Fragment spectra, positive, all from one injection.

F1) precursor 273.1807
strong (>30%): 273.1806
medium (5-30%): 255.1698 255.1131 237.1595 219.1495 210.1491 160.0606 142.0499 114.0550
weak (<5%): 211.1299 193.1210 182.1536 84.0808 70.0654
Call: Ion formula probably C13H25N2O4+. Estimated probability 0.74. Observed at 147 s.
Peak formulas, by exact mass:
- 70.0654 C4H8N+
- 84.0808 C5H10N+
- 114.0550 C5H8NO2+
- 142.0499 C6H8NO3+
- 160.0606 C6H10NO4+
- 182.1536 C11H20NO+ (C2H5NO3 lost)
- 210.1491 C12H20NO2+ (CH5NO2 lost)
- 219.1495 C13H19N2O+ (3 H2O lost)
- 237.1595 C13H21N2O2+ (2 H2O lost)
- 255.1698 C13H23N2O3+ (H2O lost)
- 273.1806 C13H25N2O4+ precursor

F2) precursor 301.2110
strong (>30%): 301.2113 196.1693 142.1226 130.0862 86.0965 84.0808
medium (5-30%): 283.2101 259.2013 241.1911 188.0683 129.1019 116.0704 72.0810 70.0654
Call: Ion C15H29N2O4+, likely [M+H]+ of C15H28N2O4; structure open. Estimated probability 0.97. Observed at 148 s.
Peak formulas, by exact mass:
- 70.0654 C4H8N+
- 72.0810 C4H10N+
- 84.0808 C5H10N+
- 86.0965 C5H12N+
- 116.0704 C5H10NO2+
- 129.1019 C6H13N2O+
- 130.0862 C6H12NO2+
- 142.1226 C8H16NO+
- 196.1693 C12H22NO+
- 241.1911 C13H25N2O2+ (C2H4O2 lost)
- 259.2013 C13H27N2O3+ (C2H2O lost)
- 301.2113 C15H29N2O4+ precursor
Candidates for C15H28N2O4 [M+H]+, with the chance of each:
- 15% CCCCCCC(=O)NCCCCC(NC(C)=O)C(=O)O (in silico)
- 3% CC(=O)CCCCCNCCCCC(NC(C)=O)C(=O)O (in silico)
- 82% something else

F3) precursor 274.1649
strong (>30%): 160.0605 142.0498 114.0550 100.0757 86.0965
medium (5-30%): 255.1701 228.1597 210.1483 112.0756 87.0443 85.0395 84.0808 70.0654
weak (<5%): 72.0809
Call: Ion C13H24NO5+, likely [M+H]+ of C13H23NO5; structure open. Likely class: Carboxylic acids and derivatives. Estimated probability 0.93. Observed at 149 s.
Peak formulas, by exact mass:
- 70.0654 C4H8N+
- 72.0809 C4H10N+
- 84.0808 C5H10N+
- 86.0965 C5H12N+
- 87.0443 C4H7O2+
- 100.0757 C5H10NO+
- 112.0756 C6H10NO+
- 114.0550 C5H8NO2+
- 142.0498 C6H8NO3+
- 160.0605 C6H10NO4+
- 210.1483 C12H20NO2+ (CH2O2 + H2O lost)
- 228.1597 C12H22NO3+ (CH2O2 lost)
Candidates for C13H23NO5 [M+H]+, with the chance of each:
- 21% CCCCCC(=O)CC(NCCCC(=O)O)C(=O)O (in silico)
- 79% something else

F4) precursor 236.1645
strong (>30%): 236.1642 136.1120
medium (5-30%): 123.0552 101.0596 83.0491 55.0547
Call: Composition C14H22NO2+; not identified further. Estimated probability 1.00. Observed at 149 s.
Peak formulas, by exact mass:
- 55.0547 C4H7+
- 83.0491 C5H7O+
- 101.0596 C5H9O2+
- 136.1120 C9H14N+
- 236.1642 C14H22NO2+ precursor

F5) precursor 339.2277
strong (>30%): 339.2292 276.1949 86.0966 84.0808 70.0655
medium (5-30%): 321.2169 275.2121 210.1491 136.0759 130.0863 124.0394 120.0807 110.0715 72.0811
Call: Ion formula probably C18H31N2O4+. Estimated probability 0.66. Observed at 150 s.
Peak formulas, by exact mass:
- 70.0655 C4H8N+
- 72.0811 C4H10N+
- 84.0808 C5H10N+
- 86.0966 C5H12N+
- 120.0807 C8H10N+
- 124.0394 C6H6NO2+
- 130.0863 C6H12NO2+
- 136.0759 C8H10NO+
- 210.1491 C12H20NO2+
- 275.2121 C17H27N2O+ (CH2O2 + H2O lost)
- 276.1949 C17H26NO2+ (CH5NO2 lost)
- 321.2169 C18H29N2O3+ (H2O lost)
- 339.2292 C18H31N2O4+ precursor
Candidates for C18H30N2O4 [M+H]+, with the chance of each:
- 10% CCC=CCC1C(=O)CCC1CC(=O)NC(CCCCN)C(=O)O (in silico)
- 90% something else

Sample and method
Sample origin: Mus musculus
MS platform: Q Exactive
Preparation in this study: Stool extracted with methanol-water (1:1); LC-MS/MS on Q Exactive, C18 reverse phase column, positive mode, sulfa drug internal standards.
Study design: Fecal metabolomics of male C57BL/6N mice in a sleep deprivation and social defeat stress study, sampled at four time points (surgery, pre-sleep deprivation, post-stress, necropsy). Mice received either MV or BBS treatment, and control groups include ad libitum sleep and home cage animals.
This injection: latitude and longitude as deposited: 42.06 N, 87.67 W; method: C18 reverse phase, positive mode, Q Exactive; sleep: sleep deprivation; treatment: BBS (control); strain: C57BL/6N; extract: methanol-water (1:1); time: necropsy; material: stool
Study: ONR Primary - Stool
